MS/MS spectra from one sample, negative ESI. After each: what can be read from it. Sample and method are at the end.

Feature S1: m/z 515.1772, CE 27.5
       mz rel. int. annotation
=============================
  59.0138        55 C2H3O2-
  71.0137         7 C3H3O2-
  73.0295         8 C3H5O2-
  85.0295        13 C4H5O2-
  87.0085         4 C3H3O3-
 101.0245         5 C4H5O3-
 111.0089         5 C5H3O3-
 113.0245         9 C5H5O3-
 116.9289         4
 129.0194         7 C5H5O4-
 135.0453         4 C8H7O2-
 141.0195        35 C6H5O4-
 159.0300        47 C6H7O5-
 177.0918         6 C11H13O2-
 195.1028        22 C11H15O3-
 239.0925       100 C12H15O5-
 267.1601        32 C15H23O4-
 381.1191        34 C18H21O9-
Best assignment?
The ion is C23H31O13-. Confidence 0.99.

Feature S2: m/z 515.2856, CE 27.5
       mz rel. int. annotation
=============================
  57.0345         2  C3H5O-
  59.0138        31 C2H3O2-
  71.0138        14 C3H3O2-
  72.9933         2  C2HO3-
  73.0295         5 C3H5O2-
  83.0138         2 C4H3O2-
  85.0295         7 C4H5O2-
  87.0087         4 C3H3O3-
  87.0452         3 C4H7O2-
  89.0245         3 C3H5O3-
  95.0139         2 C5H3O2-
  99.0088         1 C4H3O3-
 101.0245         8 C4H5O3-
 113.0245         5 C5H5O3-
 161.0244         2 C9H5O3-
 223.1702        16 C14H23O2-
 235.1697         2
 275.2013         3
 293.2122         7 C18H29O3-
 311.2225        18
 312.2270         2
 455.2646        15
 456.2661         2
 473.2755        25 C24H41O9- loss of C2H2O
 474.2797         3
 497.2832         2
 515.2872       100 precursor
Identity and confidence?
The ion is C26H43O10-. Confidence 1.00.

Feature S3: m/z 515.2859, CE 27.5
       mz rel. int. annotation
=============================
  57.0345         2  C3H5O-
  59.0138        30 C2H3O2-
  71.0138        13 C3H3O2-
  72.9932         1  C2HO3-
  73.0295         7 C3H5O2-
  83.0139         3 C4H3O2-
  85.0295         7 C4H5O2-
  87.0088         5 C3H3O3-
  87.0452         4 C4H7O2-
  89.0245         4 C3H5O3-
  99.0088         2 C4H3O3-
 101.0245        10 C4H5O3-
 113.0245         4 C5H5O3-
 135.0454         2 C8H7O2-
 161.0243         2 C9H5O3-
 223.1703        17 C14H23O2-
 235.1705         2 C15H23O2-
 275.2013         2
 293.2125         7 C18H29O3-
 311.2227        18 C18H31O4-
 312.2263         2
 455.2650        15 C24H39O8- loss of C2H4O2
 456.2703         2
 473.2755        26 C24H41O9- loss of C2H2O
 474.2795         3
 497.2865         2
 515.2877       100 precursor
Which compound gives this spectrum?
The ion is C26H43O10-. Confidence 1.00.

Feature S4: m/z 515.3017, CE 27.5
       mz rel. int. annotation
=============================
  57.0343         2  C3H5O-
  59.0138        12 C2H3O2-
  60.9929         1   CHO3-
  71.0137         2 C3H3O2-
  71.0501         1  C4H7O-
  73.0295         3 C3H5O2-
  83.0503         1  C5H7O-
  85.0296         1 C4H5O2-
  95.0501         2  C6H7O-
 113.0609         5 C6H9O2-
 135.0449         1 C8H7O2-
 161.0248         2 C9H5O3-
 171.1030         1 C9H15O3-
 293.2109         1
 379.2635         1
 391.2628         2
 401.2694         4
 405.2767         1
 409.3114         9 C28H41O2-
 410.3152         2
 415.2630         1
 417.2808         3 C29H37O2- loss of CH6O5
 419.2585         4
 427.3199         2
 433.2730         2
 435.2893         5
 451.2848         3
 453.3013         6 C29H41O4- loss of CH2O3
 455.2647         1
 467.2792         3
 471.3115        26 C29H43O5- loss of CO2
 472.3136         4
 473.2701         1
 483.3121         8
 497.2873         2
 515.2999       100 precursor
Best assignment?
The ion is C30H43O7-. Confidence 0.99.

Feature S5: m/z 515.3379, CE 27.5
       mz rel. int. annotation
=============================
  59.0138       100 C2H3O2-
 455.3164         6 C29H43O4- loss of C2H4O2
What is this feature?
The ion is C31H47O6-. Confidence 0.99.

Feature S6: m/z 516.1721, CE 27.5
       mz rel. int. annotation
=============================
  59.0138        45 C2H3O2-
  61.9883       100
  71.0139        15 C3H3O2-
  73.0295        21 C3H5O2-
  83.0138         5 C4H3O2-
  89.0244         7 C3H5O3-
 101.0245        19 C4H5O3-
 113.0244         5 C5H5O3-
 135.0452        47 C8H7O2-
 161.0455         6 C6H9O5-
 179.0349        36 C9H7O4-
 187.1128        59 C13H15O-
 188.1162         5
 337.0938         9 C16H17O8-
Identity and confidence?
The ion is best explained as C22H30NO13-.

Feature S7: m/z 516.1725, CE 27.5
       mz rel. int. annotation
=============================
  59.0138        91 C2H3O2-
  61.9883       100
  71.0139         5 C3H3O2-
  73.0294         5 C3H5O2-
  87.0087         6 C3H3O3-
 101.0243         8 C4H5O3-
 113.0245         9 C5H5O3-
 133.0297         7 C8H5O2-
 135.0452        19 C8H7O2-
 137.0973         7 C9H13O-
 161.0245        22 C9H5O3-
 179.0350        12 C9H7O4-
 207.1388         6 C13H19O2-
 269.1395         6 C14H21O5-
 283.0498         4
What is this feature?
Formula only (level 4): ion C22H30NO13-; adduct uncertain.

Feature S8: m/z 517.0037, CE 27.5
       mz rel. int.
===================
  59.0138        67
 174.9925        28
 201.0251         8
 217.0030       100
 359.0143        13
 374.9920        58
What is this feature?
No annotation.

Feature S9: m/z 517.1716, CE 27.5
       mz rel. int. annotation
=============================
  59.0138        73 C2H3O2-
  61.9884         4
  71.0138        10 C3H3O2-
  73.0296         4 C3H5O2-
  89.0246         5 C3H5O3-
 101.0246         7 C4H5O3-
 113.0245         6 C5H5O3-
 116.9286        11
 132.0217        20
 133.0301         4 C8H5O2-
 134.0375        20 C8H6O2-•
 135.0455        11 C8H7O2-
 145.0293         5 C9H5O2-
 146.0374        36 C9H6O2-•
 149.0608         5 C9H9O2-
 160.0166        86
 161.0242         6 C9H5O3-
 161.0607        11 C10H9O2-
 164.0479        23 C9H8O3-•
 175.0400       100 C10H7O3-
 176.0434         5
 177.0193         8 C9H5O4-
 179.0713        32 C10H11O3-
 193.0506        17 C10H9O4-
 337.0930        88 C16H17O8-
 338.0959         8
 455.3164         6
 499.3063         5
 517.1716        29 precursor
Identity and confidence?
The ion is C26H29O11-. Confidence 1.00.

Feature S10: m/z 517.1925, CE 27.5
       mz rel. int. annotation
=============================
  59.0138        63 C2H3O2-
  71.0138         8 C3H3O2-
  81.0345         7  C5H5O-
  83.0504         9  C5H7O-
  85.0296        14 C4H5O2-
  95.0502        18  C6H7O-
 101.0245         5 C4H5O3-
 109.0294         7 C6H5O2-
 109.0659        15  C7H9O-
 113.0243         4 C5H5O3-
 135.0814        10 C9H11O-
 141.0558         8 C7H9O3-
 177.0920        39 C11H13O2-
 195.1023        26 C11H15O3-
 221.0822         8 C12H13O4-
 239.0925       100 C12H15O5-
 263.0928         5 C14H15O5-
 281.1021         4
 311.1137         5 C15H19O7-
 341.1239        25
 401.1454        19 C18H25O10-
 443.1557        22 C20H27O11- loss of C3H6O2
 517.1937        22 precursor
What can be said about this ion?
The ion is C23H33O13-. Confidence 0.99.

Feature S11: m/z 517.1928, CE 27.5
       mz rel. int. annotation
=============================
  59.0138        67 C2H3O2-
  71.0138        11 C3H3O2-
  72.9931         3  C2HO3-
  73.0295         3 C3H5O2-
  81.0346         4  C5H5O-
  83.0503         5  C5H7O-
  85.0295         4 C4H5O2-
  89.0245         8 C3H5O3-
  95.0503         6  C6H7O-
 101.0244         9 C4H5O3-
 109.0296         5 C6H5O2-
 109.0659         8  C7H9O-
 111.0453         5 C6H7O2-
 113.0246         5 C5H5O3-
 116.9283         3
 119.0357         3 C4H7O4-
 119.0503         6  C8H7O-
 133.0507         5 C5H9O4-
 135.0454         6 C8H7O2-
 135.0815         7 C9H11O-
 141.0560         6 C7H9O3-
 148.0405         3
 161.0246         9 C9H5O3-
 177.0921        18 C11H13O2-
 179.0350         7 C9H7O4-
 195.1026        21 C11H15O3-
 219.1029         3 C13H15O3-
 221.0819         5 C12H13O4-
 239.0924        35 C12H15O5-
 263.0920         4
 295.1035        19 C11H19O9-
 341.1254         4 C16H21O8-
 401.1454         4 C18H25O10-
 517.1925       100 precursor
Best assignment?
The ion is C23H33O13-. Confidence 0.99.

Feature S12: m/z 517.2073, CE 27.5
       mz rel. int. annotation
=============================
  59.0138        75 C2H3O2-
  71.0138        12 C3H3O2-
  73.0294         4 C3H5O2-
 101.0244         5 C4H5O3-
 117.0345         5  C8H5O-
 119.0502         4  C8H7O-
 135.0454         5 C8H7O2-
 145.0295        12 C9H5O2-
 147.0452        85 C9H7O2-
 148.0486         5
 161.0247         6 C9H5O3-
 161.0609        26 C10H9O2-
 163.0400         4 C9H7O3-
 163.1131         6 C11H15O-
 189.0554         4 C11H9O3-
 207.1026        20 C12H15O3-
 369.1550        17
 455.3188         5
 517.2074       100 precursor
What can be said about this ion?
The ion is C27H33O10-. Confidence 0.99.

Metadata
Study organism: Perilla frutescens
Acquired on: Q Exactive
Title: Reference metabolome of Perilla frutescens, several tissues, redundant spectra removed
